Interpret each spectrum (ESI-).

{"spectrum_id": 1, "precursor_mz": 106.0405, "z": "1-", "m_z": [64.0190,65.0144,65.9984,77.9177,106.0407], "i": [16,70,28,15,100], "annotation": ["C4H2N- loss of CH2N2","C3HN2- loss of C2H3N","","","C5H4N3- precursor"]}
Annotation: C5H4N3-; most likely C5H5N3 as [M-H]-. No structure assigned. Retention 809 s. CE 30.

{"spectrum_id": 2, "precursor_mz": 302.0520, "z": "1-", "m_z": [89.0910,110.0240,111.0081,128.0347,196.0614,218.8006,240.0509,284.0397,298.9483,302.0486], "i": [3,100,4,27,4,3,31,4,3,4], "annotation": ["","C5H4NO2-","C5H3O3-","C5H6NO3-","","","C10H10NO6- loss of CH2O3","C11H10NO8- loss of H2O","","C11H12NO9- precursor"]}
Annotation: C11H12NO9-; most likely C11H13NO9 as [M-H]-. No structure assigned. Likely class: Carboxylic acids and derivatives. Retention 464 s. CE 30.
Structure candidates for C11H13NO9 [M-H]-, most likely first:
  O=C(O)CCC(C(=O)O)N1C(=O)CC(O)(CC(=O)O)C1=O (0.12)
  O=C(O)C=C(CC(=O)NC(CCC(=O)O)C(=O)O)C(=O)O (in silico) (0.11)
  other (0.77)

{"spectrum_id": 3, "precursor_mz": 164.0710, "z": "1-", "m_z": [72.0091,91.0554,116.9950,146.0601,147.0444,148.0475,164.0710], "i": [35,3,1,1,100,3,46], "annotation": ["C2H2NO2- loss of C7H8","","","","C9H7O2- loss of NH3","","C9H10NO2- precursor"]}
Annotation: The ion is C9H10NO2-. Likely class: Carboxylic acids and derivatives. Retention 286 s. CE 30.

{"spectrum_id": 4, "precursor_mz": 134.0466, "z": "1-", "m_z": [61.9359,92.0251,107.0356,134.0466], "i": [4,6,23,100], "annotation": ["","C4H2N3- loss of CH2N2","C4H3N4- loss of HCN","C5H4N5- precursor"]}
Annotation: C5H4N5-; most likely C5H5N5 as [M-H]-. No structure assigned. Retention 946 s. CE 30.
Structure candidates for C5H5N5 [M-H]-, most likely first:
  Adenine, Nc1nc[nH]c2ncnc1-2 (0.30)
  1H-Pyrazolo[3,4-d]pyrimidin-4-amine, Nc1ncnc2[nH]ncc12 (0.05)
  other (0.65)

{"spectrum_id": 5, "precursor_mz": 107.0248, "z": "1-", "m_z": [65.0144,65.9985,73.8918,107.0245], "i": [32,100,7,19], "annotation": ["C3HN2- loss of C2H2O","C3NO- loss of C2H3N","","C5H3N2O- precursor"]}
Annotation: C5H3N2O-; most likely C5H4N2O as [M-H]-. No structure assigned. Retention 1008 s. CE 30.

{"spectrum_id": 6, "precursor_mz": 356.9998, "z": "1-", "m_z": [78.9589,96.9695,142.0690,259.0225], "i": [45,100,25,96], "annotation": ["O3P-","H2O4P-","","C6H12O9P- loss of H3PO4"]}
Annotation: The ion is C6H15O13P2-. Retention 568 s. CE 30.

{"spectrum_id": 7, "precursor_mz": 285.0729, "z": "1-", "m_z": [58.0296,96.0092,128.0349,155.0458,182.0457,216.9890,226.0367,244.9844,264.9907,285.0729], "i": [17,82,100,36,24,8,8,20,9,22], "annotation": ["C2H4NO-","C4H2NO2-","C5H6NO3-","C6H7N2O3-","C8H8NO4-","","C9H8NO6- loss of C2H5NO","","","C11H13N2O7- precursor"]}
Annotation: The ion is C11H13N2O7-. Likely class: Carboxylic acids and derivatives. Retention 340 s. CE 30.

{"spectrum_id": 8, "precursor_mz": 134.0467, "z": "1-", "m_z": [61.0294,80.0928,80.9648,94.9058,107.0362,134.0466], "i": [5,5,6,5,27,100], "annotation": ["","","","","C4H3N4- loss of HCN","C5H4N5- precursor"]}
Annotation: C5H4N5-; most likely C5H5N5 as [M-H]-. No structure assigned. Retention 730 s. CE 30.
Structure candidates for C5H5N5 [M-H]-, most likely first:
  Adenine, Nc1nc[nH]c2ncnc1-2 (0.49)
  1H-Pyrazolo[3,4-d]pyrimidin-4-amine, Nc1ncnc2[nH]ncc12 (0.04)
  other (0.47)

{"spectrum_id": 9, "precursor_mz": 241.0117, "z": "1-", "m_z": [78.9589,96.9695,154.9916,161.1091,220.9845,236.8986,241.0123], "i": [50,20,6,4,7,4,100], "annotation": ["O3P-","H2O4P-","","","","","C6H10O8P- precursor"]}
Annotation: C6H10O8P-; most likely C6H11O8P as [M-H]-. No structure assigned. Retention 554 s. CE 30.
Structure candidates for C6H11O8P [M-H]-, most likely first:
  Inositol cyclic phosphate, O=P1(O)OC2C(O)C(O)C(O)C(O)C2O1 (0.31)
  other (0.69)

{"spectrum_id": 10, "precursor_mz": 302.0521, "z": "1-", "m_z": [110.0241,111.0081,128.0348,146.0452,152.0711,196.0614,210.0444,240.0514,284.0419,302.0524], "i": [100,4,28,2,1,5,3,32,5,2], "annotation": ["C5H4NO2-","C5H3O3-","C5H6NO3-","","","C9H10NO4-","","C10H10NO6- loss of CH2O3","C11H10NO8- loss of H2O","C11H12NO9- precursor"]}
Annotation: C11H12NO9-; most likely C11H13NO9 as [M-H]-. No structure assigned. Likely class: Carboxylic acids and derivatives. Retention 454 s. CE 30.
Structure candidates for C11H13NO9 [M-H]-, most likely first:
  O=C(O)CCC(C(=O)O)N1C(=O)CC(O)(CC(=O)O)C1=O (0.12)
  O=C(O)C=C(CC(=O)NC(CCC(=O)O)C(=O)O)C(=O)O (in silico) (0.11)
  other (0.77)

{"spectrum_id": 11, "precursor_mz": 302.0519, "z": "1-", "m_z": [60.9292,88.9602,110.0239,111.0084,115.0033,127.0510,128.0348,196.0612,240.0511,284.0417], "i": [2,2,100,3,2,2,26,5,32,5], "annotation": ["","","C5H4NO2-","","","","C5H6NO3-","C9H10NO4-","C10H10NO6- loss of CH2O3","C11H10NO8- loss of H2O"]}
Annotation: C11H12NO9-; most likely C11H13NO9 as [M-H]-. No structure assigned. Retention 341 s. CE 30.
Structure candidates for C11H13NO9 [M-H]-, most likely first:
  O=C(O)CCC(C(=O)O)N1C(=O)CC(O)(CC(=O)O)C1=O (0.12)
  O=C(O)C=C(CC(=O)NC(CCC(=O)O)C(=O)O)C(=O)O (in silico) (0.11)
  other (0.77)

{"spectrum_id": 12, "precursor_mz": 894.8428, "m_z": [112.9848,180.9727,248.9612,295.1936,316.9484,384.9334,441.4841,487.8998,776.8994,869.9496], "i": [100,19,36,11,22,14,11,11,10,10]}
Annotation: Unassigned. Retention 371 s. CE 30.

{"spectrum_id": 13, "precursor_mz": 302.0521, "z": "1-", "m_z": [110.0240,111.0078,128.0346,152.0703,196.0613,210.0448,240.0517,263.8755,284.0406,302.0505], "i": [100,5,23,3,2,3,32,2,4,2], "annotation": ["C5H4NO2-","C5H3O3-","C5H6NO3-","","","","C10H10NO6- loss of CH2O3","","","C11H12NO9- precursor"]}
Annotation: C11H12NO9-; most likely C11H13NO9 as [M-H]-. No structure assigned. Retention 458 s. CE 30.
Structure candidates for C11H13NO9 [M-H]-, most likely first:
  O=C(O)CCC(C(=O)O)N1C(=O)CC(O)(CC(=O)O)C1=O (0.12)
  O=C(O)C=C(CC(=O)NC(CCC(=O)O)C(=O)O)C(=O)O (in silico) (0.11)
  other (0.77)

{"spectrum_id": 14, "precursor_mz": 106.0405, "z": "1-", "m_z": [64.0189,65.0144,65.9985,66.9663,94.1186,106.0406], "i": [15,67,32,10,10,100], "annotation": ["C4H2N- loss of CH2N2","C3HN2- loss of C2H3N","","","","C5H4N3- precursor"]}
Annotation: C5H4N3-; most likely C5H5N3 as [M-H]-. No structure assigned. Retention 997 s. CE 30.

{"spectrum_id": 15, "precursor_mz": 107.0246, "z": "1-", "m_z": [64.0065,65.0144,65.9985,107.0245], "i": [10,34,100,32], "annotation": ["","C3HN2- loss of C2H2O","C3NO- loss of C2H3N","C5H3N2O- precursor"]}
Annotation: C5H3N2O-; most likely C5H4N2O as [M-H]-. No structure assigned. Retention 886 s. CE 30.
Structure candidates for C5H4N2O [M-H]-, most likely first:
  2-(1-hydroxyethylidene)propanedinitrile, CC(O)=C(C#N)C#N (0.05)
  5-Methylisoxazole-3-carbonitrile, Cc1cc(C#N)no1 (0.04)
  5-methyl-1,2-oxazole-4-carbonitrile, Cc1oncc1C#N (0.04)
  3-oxopentanedinitrile, N#CCC(=O)CC#N (0.03)
  other (0.84)

{"spectrum_id": 16, "precursor_mz": 107.0245, "z": "1-", "m_z": [64.0069,65.0145,65.9985,107.0250], "i": [11,35,100,20], "annotation": ["","C3HN2- loss of C2H2O","C3NO- loss of C2H3N","C5H3N2O- precursor"]}
Annotation: C5H3N2O-; most likely C5H4N2O as [M-H]-. No structure assigned. Retention 974 s. CE 30.
Structure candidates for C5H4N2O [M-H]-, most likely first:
  2-(1-hydroxyethylidene)propanedinitrile, CC(O)=C(C#N)C#N (0.05)
  5-Methylisoxazole-3-carbonitrile, Cc1cc(C#N)no1 (0.04)
  5-methyl-1,2-oxazole-4-carbonitrile, Cc1oncc1C#N (0.04)
  3-oxopentanedinitrile, N#CCC(=O)CC#N (0.03)
  other (0.84)

{"spectrum_id": 17, "precursor_mz": 107.0246, "z": "1-", "m_z": [65.0145,65.9984,107.0248], "i": [45,100,17], "annotation": ["C3HN2- loss of C2H2O","C3NO- loss of C2H3N","C5H3N2O- precursor"]}
Annotation: C5H3N2O-; most likely C5H4N2O as [M-H]-. No structure assigned. Retention 924 s. CE 30.
Structure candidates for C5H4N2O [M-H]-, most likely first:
  3-oxopentanedinitrile, N#CCC(=O)CC#N (0.29)
  other (0.71)

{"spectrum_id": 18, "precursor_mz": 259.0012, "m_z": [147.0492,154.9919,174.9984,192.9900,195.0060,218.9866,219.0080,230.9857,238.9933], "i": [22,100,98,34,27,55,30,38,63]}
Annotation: Unassigned. Retention 240 s. CE 30.

{"spectrum_id": 19, "precursor_mz": 302.0522, "z": "1-", "m_z": [61.9881,110.0239,111.0081,128.0346,146.0449,196.0613,210.0302,210.0500,240.0513,284.0407], "i": [12,100,5,26,2,5,2,3,29,5], "annotation": ["","C5H4NO2-","C5H3O3-","C5H6NO3-","","C9H10NO4-","","","C10H10NO6- loss of CH2O3","C11H10NO8- loss of H2O"]}
Annotation: The ion is C11H12NO9-. Likely class: Carboxylic acids and derivatives. Retention 445 s. CE 30.

{"spectrum_id": 20, "precursor_mz": 302.0520, "z": "1-", "m_z": [61.9885,108.0015,110.0239,111.0080,128.0344,183.0994,196.0611,237.1547,240.0510,284.0408], "i": [3,2,100,3,25,3,4,2,28,6], "annotation": ["","","C5H4NO2-","","C5H6NO3-","","C9H10NO4-","","C10H10NO6- loss of CH2O3","C11H10NO8- loss of H2O"]}
Annotation: C11H12NO9-; most likely C11H13NO9 as [M-H]-. No structure assigned. Likely class: Carboxylic acids and derivatives. Retention 424 s. CE 30.
Structure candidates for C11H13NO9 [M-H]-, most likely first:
  O=C(O)CCC(C(=O)O)N1C(=O)CC(O)(CC(=O)O)C1=O (0.12)
  O=C(O)C=C(CC(=O)NC(CCC(=O)O)C(=O)O)C(=O)O (in silico) (0.11)
  other (0.77)

{"spectrum_id": 21, "precursor_mz": 107.0244, "z": "1-", "m_z": [65.0145,65.9985,75.0803,107.0245], "i": [41,100,8,13], "annotation": ["C3HN2- loss of C2H2O","C3NO- loss of C2H3N","","C5H3N2O- precursor"]}
Annotation: C5H3N2O-; most likely C5H4N2O as [M-H]-. No structure assigned. Retention 950 s. CE 30.

{"spectrum_id": 22, "precursor_mz": 302.0519, "z": "1-", "m_z": [60.0124,110.0241,111.0080,128.0348,146.0448,152.0712,196.0605,226.9334,240.0511,284.0412], "i": [2,100,4,27,3,2,4,2,29,3], "annotation": ["","C5H4NO2-","C5H3O3-","C5H6NO3-","","","","","C10H10NO6- loss of CH2O3",""]}
Annotation: C11H12NO9-; most likely C11H13NO9 as [M-H]-. No structure assigned. Retention 468 s. CE 30.
Structure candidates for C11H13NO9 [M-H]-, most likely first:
  O=C(O)CCC(C(=O)O)N1C(=O)CC(O)(CC(=O)O)C1=O (0.12)
  O=C(O)C=C(CC(=O)NC(CCC(=O)O)C(=O)O)C(=O)O (in silico) (0.11)
  other (0.77)

{"spectrum_id": 23, "precursor_mz": 302.0521, "z": "1-", "m_z": [61.9882,99.9258,110.0240,111.0080,115.9199,128.0347,202.9883,210.0148,240.0231,240.0507], "i": [20,16,100,5,5,25,8,6,5,34], "annotation": ["","","C5H4NO2-","C5H3O3-","","C5H6NO3-","","","","C10H10NO6- loss of CH2O3"]}
Annotation: The ion is C11H12NO9-. Retention 441 s. CE 30.

{"spectrum_id": 24, "precursor_mz": 106.0407, "z": "1-", "m_z": [64.0191,65.0145,65.9985,106.0408], "i": [14,71,34,100], "annotation": ["C4H2N- loss of CH2N2","C3HN2- loss of C2H3N","","C5H4N3- precursor"]}
Annotation: C5H4N3-; most likely C5H5N3 as [M-H]-. No structure assigned. Retention 943 s. CE 30.

{"spectrum_id": 25, "precursor_mz": 356.9998, "z": "1-", "m_z": [78.9593,96.9698,222.8247,259.0221], "i": [30,100,32,43], "annotation": ["O3P-","H2O4P-","","C6H12O9P- loss of H3PO4"]}
Annotation: The ion is C6H15O13P2-. Retention 551 s. CE 30.

{"spectrum_id": 26, "precursor_mz": 134.0465, "z": "1-", "m_z": [70.9613,95.0618,107.0356,134.0464], "i": [5,5,32,100], "annotation": ["","","C4H3N4- loss of HCN","C5H4N5- precursor"]}
Annotation: C5H4N5-; most likely C5H5N5 as [M-H]-. No structure assigned. Retention 761 s. CE 30.
Structure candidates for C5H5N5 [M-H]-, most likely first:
  Adenine, Nc1nc[nH]c2ncnc1-2 (0.48)
  other (0.52)

{"spectrum_id": 27, "precursor_mz": 164.0712, "z": "1-", "m_z": [72.0091,91.0551,147.0444,148.0477,164.0710], "i": [36,3,100,2,47], "annotation": ["C2H2NO2- loss of C7H8","","C9H7O2- loss of NH3","","C9H10NO2- precursor"]}
Annotation: C9H11NO2, seen as [M-H]-; assigned to Phenylalanine, NC(Cc1ccccc1)C(=O)O. Likely class: Carboxylic acids and derivatives. Retention 294 s. CE 30.
Structure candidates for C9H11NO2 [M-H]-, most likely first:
  Phenylalanine, NC(Cc1ccccc1)C(=O)O (0.97)
  other (0.03)

{"spectrum_id": 28, "precursor_mz": 134.0464, "z": "1-", "m_z": [86.1176,92.0255,107.0359,114.0237,115.0202,134.0465], "i": [2,14,25,5,6,100], "annotation": ["","C4H2N3- loss of CH2N2","C4H3N4- loss of HCN","","","C5H4N5- precursor"]}
Annotation: C5H5N5, seen as [M-H]-; assigned to Adenine, Nc1nc[nH]c2ncnc1-2. Retention 188 s. CE 30.
Structure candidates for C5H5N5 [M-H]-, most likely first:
  Adenine, Nc1nc[nH]c2ncnc1-2 (0.91)
  other (0.09)

{"spectrum_id": 29, "precursor_mz": 134.0464, "z": "1-", "m_z": [68.9280,107.0360,123.1158,134.0464], "i": [7,33,6,100], "annotation": ["","C4H3N4- loss of HCN","","C5H4N5- precursor"]}
Annotation: The ion is C5H4N5-. Retention 418 s. CE 30.

{"spectrum_id": 30, "precursor_mz": 302.0521, "z": "1-", "m_z": [110.0239,111.0077,126.0919,128.0345,138.1345,177.1887,196.0608,240.0515,284.0397,302.0513], "i": [100,2,2,26,2,3,4,30,4,2], "annotation": ["C5H4NO2-","","","C5H6NO3-","","","C9H10NO4-","C10H10NO6- loss of CH2O3","C11H10NO8- loss of H2O","C11H12NO9- precursor"]}
Annotation: C11H12NO9-; most likely C11H13NO9 as [M-H]-. No structure assigned. Likely class: Carboxylic acids and derivatives. Retention 497 s. CE 30.
Structure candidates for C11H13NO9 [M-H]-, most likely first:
  O=C(O)CCC(C(=O)O)N1C(=O)CC(O)(CC(=O)O)C1=O (0.12)
  O=C(O)C=C(CC(=O)NC(CCC(=O)O)C(=O)O)C(=O)O (in silico) (0.11)
  other (0.77)

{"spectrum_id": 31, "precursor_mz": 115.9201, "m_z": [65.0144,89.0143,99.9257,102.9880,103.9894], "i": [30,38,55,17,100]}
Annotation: No confident match or formula. Retention 630 s. CE 30.

{"spectrum_id": 32, "precursor_mz": 302.0520, "z": "1-", "m_z": [78.9588,110.0240,111.0084,128.0346,133.0134,179.7949,196.0610,210.0458,240.0516,284.0414], "i": [4,100,4,28,4,3,6,7,34,6], "annotation": ["","C5H4NO2-","","C5H6NO3-","","","C9H10NO4-","","C10H10NO6- loss of CH2O3","C11H10NO8- loss of H2O"]}
Annotation: C11H12NO9-; most likely C11H13NO9 as [M-H]-. No structure assigned. Likely class: Carboxylic acids and derivatives. Retention 472 s. CE 30.
Structure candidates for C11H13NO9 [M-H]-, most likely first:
  O=C(O)CCC(C(=O)O)N1C(=O)CC(O)(CC(=O)O)C1=O (0.12)
  O=C(O)C=C(CC(=O)NC(CCC(=O)O)C(=O)O)C(=O)O (in silico) (0.11)
  other (0.77)

{"spectrum_id": 33, "precursor_mz": 107.0248, "z": "1-", "m_z": [65.0145,65.9985,81.0237,107.0247], "i": [32,100,8,8], "annotation": ["C3HN2- loss of C2H2O","C3NO- loss of C2H3N","","C5H3N2O- precursor"]}
Annotation: C5H3N2O-; most likely C5H4N2O as [M-H]-. No structure assigned. Retention 986 s. CE 30.
Structure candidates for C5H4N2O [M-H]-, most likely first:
  5-Methylisoxazole-3-carbonitrile, Cc1cc(C#N)no1 (0.08)
  Cc1ncoc1C#N (0.03)
  other (0.89)

{"spectrum_id": 34, "precursor_mz": 261.1317, "z": "1-", "m_z": [88.0404,108.0123,130.0611,240.9869,244.2632], "i": [100,15,42,13,9], "annotation": ["C3H6NO2-","","C4H8N3O2-","",""]}
Annotation: The ion is C8H17N6O4-. Likely class: Carboxylic acids and derivatives. Retention 415 s. CE 30.

{"spectrum_id": 35, "precursor_mz": 107.0245, "z": "1-", "m_z": [56.0087,60.9361,64.0065,65.0142,65.9984,72.0690,107.0248], "i": [7,7,7,36,100,8,12], "annotation": ["","","","C3HN2- loss of C2H2O","C3NO- loss of C2H3N","","C5H3N2O- precursor"]}
Annotation: C5H3N2O-; most likely C5H4N2O as [M-H]-. No structure assigned. Retention 1026 s. CE 30.
Structure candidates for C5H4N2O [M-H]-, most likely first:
  2-(1-hydroxyethylidene)propanedinitrile, CC(O)=C(C#N)C#N (0.05)
  5-Methylisoxazole-3-carbonitrile, Cc1cc(C#N)no1 (0.04)
  5-methyl-1,2-oxazole-4-carbonitrile, Cc1oncc1C#N (0.04)
  3-oxopentanedinitrile, N#CCC(=O)CC#N (0.03)
  other (0.84)

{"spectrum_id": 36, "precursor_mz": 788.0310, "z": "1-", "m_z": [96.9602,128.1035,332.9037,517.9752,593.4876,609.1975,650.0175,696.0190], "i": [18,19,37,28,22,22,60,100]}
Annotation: Unassigned. Retention 625 s. CE 30.

{"spectrum_id": 37, "precursor_mz": 107.0245, "z": "1-", "m_z": [65.0142,65.9983], "i": [38,100], "annotation": ["C3HN2- loss of C2H2O","C3NO- loss of C2H3N"]}
Annotation: C5H3N2O-; most likely C5H4N2O as [M-H]-. No structure assigned. Retention 995 s. CE 30.
Structure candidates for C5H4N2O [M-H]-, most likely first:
  3-oxopentanedinitrile, N#CCC(=O)CC#N (0.29)
  other (0.71)

{"spectrum_id": 38, "precursor_mz": 302.0516, "z": "1-", "m_z": [76.0863,108.0510,110.0240,110.0519,111.0079,128.0347,146.0468,196.0612,240.0512,284.0421], "i": [3,3,100,2,5,26,3,4,30,7], "annotation": ["","","C5H4NO2-","","C5H3O3-","C5H6NO3-","","C9H10NO4-","C10H10NO6- loss of CH2O3","C11H10NO8- loss of H2O"]}
Annotation: C11H12NO9-; most likely C11H13NO9 as [M-H]-. No structure assigned. Likely class: Carboxylic acids and derivatives. Retention 502 s. CE 30.
Structure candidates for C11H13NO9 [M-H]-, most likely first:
  O=C(O)CCC(C(=O)O)N1C(=O)CC(O)(CC(=O)O)C1=O (0.12)
  O=C(O)C=C(CC(=O)NC(CCC(=O)O)C(=O)O)C(=O)O (in silico) (0.11)
  other (0.77)

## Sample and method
Mass spectrometer: Thermo Q Exactive HF hybrid Orbitrap
Sample metadata: run type: pooled QC; chromatography: HILIC; XBridge BEH Amide (100 x 2.1mm,2.5um); material: HEK cells
Dataset: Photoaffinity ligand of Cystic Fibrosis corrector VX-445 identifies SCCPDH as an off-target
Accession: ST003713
